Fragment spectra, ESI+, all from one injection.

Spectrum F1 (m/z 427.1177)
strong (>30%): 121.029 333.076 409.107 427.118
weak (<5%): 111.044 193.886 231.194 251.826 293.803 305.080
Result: Tentative composition C26H19O6+. (p = 0.56). RT 588 s.
Assigned peaks: m/z 427.118 precursor; m/z 409.107 C26H17O5+ (H2O lost); m/z 333.076 C20H13O5+ (C6H6O lost); m/z 121.029 C7H5O2+

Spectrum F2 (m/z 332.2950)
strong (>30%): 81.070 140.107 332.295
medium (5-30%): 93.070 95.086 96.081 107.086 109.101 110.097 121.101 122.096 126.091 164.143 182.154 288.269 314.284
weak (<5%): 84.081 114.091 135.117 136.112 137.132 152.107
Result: Ion C22H38NO+, likely [M+H]+ of C22H37NO; structure open. (p = 0.72). RT 592 s.
Assigned peaks: m/z 332.295 precursor; m/z 314.284 C22H36N+ (H2O lost); m/z 288.269 C20H34N+ (C2H4O lost); m/z 182.154 C11H20NO+; m/z 164.143 C11H18N+; m/z 152.107 C9H14NO+; m/z 140.107 C8H14NO+; m/z 137.132 C10H17+; m/z 136.112 C9H14N+; m/z 135.117 C10H15+; m/z 126.091 C7H12NO+; m/z 122.096 C8H12N+; m/z 121.101 C9H13+; m/z 114.091 C6H12NO+; m/z 110.097 C7H12N+; m/z 109.101 C8H13+; m/z 107.086 C8H11+; m/z 96.081 C6H10N+; m/z 95.086 C7H11+; m/z 93.070 C7H9+; m/z 84.081 C5H10N+; m/z 81.070 C6H9+

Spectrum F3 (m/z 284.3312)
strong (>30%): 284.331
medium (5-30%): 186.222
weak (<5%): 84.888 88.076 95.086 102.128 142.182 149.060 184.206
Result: Composition C19H42N+; not identified further. Class: Organonitrogen compounds. (p = 1.00). RT 601 s.
Assigned peaks: m/z 284.331 precursor; m/z 186.222 C12H28N+ (C7H14 lost); m/z 184.206 C12H26N+; m/z 102.128 C6H16N+

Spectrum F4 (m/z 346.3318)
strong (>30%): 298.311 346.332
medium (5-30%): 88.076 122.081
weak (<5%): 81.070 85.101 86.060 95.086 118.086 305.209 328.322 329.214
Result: Composition C20H44NO3+; not identified further. Class: Organonitrogen compounds. (p = 1.00). RT 618 s.
Ranked candidates for C20H44NO3 [M]+: 18% CCCCCCCCCCCCCCCC[N+](O)(CCO)CCO (in silico); 82% not listed
Assigned peaks: m/z 346.332 precursor; m/z 328.322 C20H42NO2+ (H2O lost); m/z 298.311 C19H40NO+ (CH4O2 lost); m/z 122.081 C4H12NO3+; m/z 118.086 C5H12NO2+; m/z 88.076 C4H10NO+

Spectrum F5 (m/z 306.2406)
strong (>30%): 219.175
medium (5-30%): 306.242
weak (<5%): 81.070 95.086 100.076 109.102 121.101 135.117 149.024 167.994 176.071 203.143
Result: Composition C17H33NNaO2+; not identified further. Another ion of the same compound would help confirm this. (p = 0.98). RT 619 s.
Assigned peaks: m/z 306.242 precursor; m/z 219.175 C15H23O+ (C2H10NNaO lost)

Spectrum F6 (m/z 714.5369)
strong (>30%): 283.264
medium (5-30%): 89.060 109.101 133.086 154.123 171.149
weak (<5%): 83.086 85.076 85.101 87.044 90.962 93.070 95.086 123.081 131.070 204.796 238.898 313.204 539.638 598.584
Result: Ion C36H76NO12+, likely [M+NH4]+ of C36H72O12; structure open. Class: Fatty Acyls. (p = 0.94). RT 686 s.
Ranked candidates for C36H72O12 [M+NH4]+: 51% CCCCCCCCCCCCCCCC(=O)OCCOCCOCCOCCOCCOCCOCCOCCOCCOCCO; 49% not listed
Assigned peaks: m/z 283.264 C18H35O2+; m/z 154.123 C9H16NO+; m/z 133.086 C6H13O3+; m/z 109.101 C8H13+; m/z 89.060 C4H9O2+

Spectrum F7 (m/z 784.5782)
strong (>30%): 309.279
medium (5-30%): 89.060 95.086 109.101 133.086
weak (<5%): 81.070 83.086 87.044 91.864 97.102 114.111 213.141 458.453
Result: Ion C40H82NO13+, likely [M+NH4]+ of C40H78O13; structure open. (p = 0.96). RT 688 s.
Ranked candidates for C40H78O13 [M+NH4]+: 20% CCCCCCCCC=CCCCCCCCC(=O)OCCOCCOCCOCCOCCOCCOCCOCCOCCOCCOCCO (in silico); 80% not listed
Assigned peaks: m/z 309.279 C20H37O2+; m/z 133.086 C6H13O3+; m/z 109.101 C8H13+; m/z 95.086 C7H11+; m/z 89.060 C4H9O2+; m/z 87.044 C4H7O2+; m/z 83.086 C6H11+; m/z 81.070 C6H9+

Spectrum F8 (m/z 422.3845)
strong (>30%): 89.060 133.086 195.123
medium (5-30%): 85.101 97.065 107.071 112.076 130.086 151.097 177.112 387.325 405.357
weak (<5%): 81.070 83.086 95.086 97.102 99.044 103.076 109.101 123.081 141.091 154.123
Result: Ion C23H52NO5+, likely [M+NH4]+ of C23H48O5; structure open. (p = 0.95). RT 695 s.
Ranked candidates for C23H48O5 [M+NH4]+: 52% 2-[2-[2-(2-pentadecoxyethoxy)ethoxy]ethoxy]ethanol, CCCCCCCCCCCCCCCOCCOCCOCCOCCO; 48% not listed
Assigned peaks: m/z 405.357 C23H49O5+ (NH3 lost); m/z 195.123 C8H19O5+; m/z 151.097 C6H15O4+; m/z 141.091 C8H13O2+; m/z 109.101 C8H13+; m/z 107.071 C4H11O3+; m/z 97.065 C6H9O+; m/z 85.101 C6H13+

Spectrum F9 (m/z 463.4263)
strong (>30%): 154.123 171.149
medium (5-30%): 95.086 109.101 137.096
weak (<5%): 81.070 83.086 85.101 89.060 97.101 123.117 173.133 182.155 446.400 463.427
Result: Ion C29H55N2O2+, likely [M+H]+ of C29H54N2O2; structure open. (p = 0.72). RT 710 s.
Assigned peaks: m/z 463.427 precursor; m/z 182.155 C11H20NO+; m/z 171.149 C9H19N2O+; m/z 154.123 C9H16NO+; m/z 137.096 C9H13O+; m/z 109.101 C8H13+; m/z 95.086 C7H11+; m/z 81.070 C6H9+

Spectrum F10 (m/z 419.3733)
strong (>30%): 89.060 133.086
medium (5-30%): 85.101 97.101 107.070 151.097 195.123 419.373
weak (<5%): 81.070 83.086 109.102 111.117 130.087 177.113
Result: Composition C24H51O5+; not identified further. Class: Organooxygen compounds. (p = 1.00). RT 715 s.
Assigned peaks: m/z 419.373 precursor; m/z 195.123 C8H19O5+; m/z 151.097 C6H15O4+; m/z 107.070 C4H11O3+; m/z 97.101 C7H13+; m/z 85.101 C6H13+; m/z 83.086 C6H11+

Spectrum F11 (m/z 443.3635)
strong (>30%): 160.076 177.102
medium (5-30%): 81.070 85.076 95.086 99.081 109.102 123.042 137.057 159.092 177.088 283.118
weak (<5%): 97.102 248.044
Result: Ion C28H47N2O2+, likely [M+H]+ of C28H46N2O2; structure open. (p = 0.94). RT 719 s.
Assigned peaks: m/z 177.102 C10H13N2O+; m/z 160.076 C10H10NO+; m/z 159.092 C10H11N2+; m/z 109.102 C8H13+; m/z 99.081 C6H11O+; m/z 95.086 C7H11+; m/z 85.076 C4H9N2+; m/z 81.070 C6H9+

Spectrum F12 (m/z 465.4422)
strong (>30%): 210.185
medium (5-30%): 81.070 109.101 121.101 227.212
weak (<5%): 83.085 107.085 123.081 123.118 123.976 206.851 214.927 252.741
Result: Composition C29H57N2O2+; not identified further. (p = 0.96). RT 722 s.
Assigned peaks: m/z 227.212 C13H27N2O+; m/z 210.185 C13H24NO+; m/z 121.101 C9H13+; m/z 109.101 C8H13+; m/z 83.085 C6H11+; m/z 81.070 C6H9+

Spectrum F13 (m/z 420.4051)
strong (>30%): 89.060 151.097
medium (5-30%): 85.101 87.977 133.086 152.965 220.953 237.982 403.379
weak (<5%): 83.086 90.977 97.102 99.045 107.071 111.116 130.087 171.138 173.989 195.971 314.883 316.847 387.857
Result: Ion C24H54NO4+, likely [M+NH4]+ of C24H50O4; structure open. Class: Organooxygen compounds. (p = 0.97). RT 765 s.
Ranked candidates for C24H50O4 [M+NH4]+: 48% 2-[2-(2-octadecoxyethoxy)ethoxy]ethanol, CCCCCCCCCCCCCCCCCCOCCOCCOCCO; 52% not listed
Assigned peaks: m/z 403.379 C24H51O4+ (NH3 lost); m/z 151.097 C6H15O4+; m/z 107.071 C4H11O3+; m/z 85.101 C6H13+

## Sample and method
Source given for the study: environmental samples
Acquired on: Q Exactive
Extract: solid phase extraction (PPL), methanol
Method: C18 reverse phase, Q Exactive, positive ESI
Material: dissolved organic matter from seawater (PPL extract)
Study: Lab ETNP 2017 and 2018
Keywords: DOM, marine metabolomes
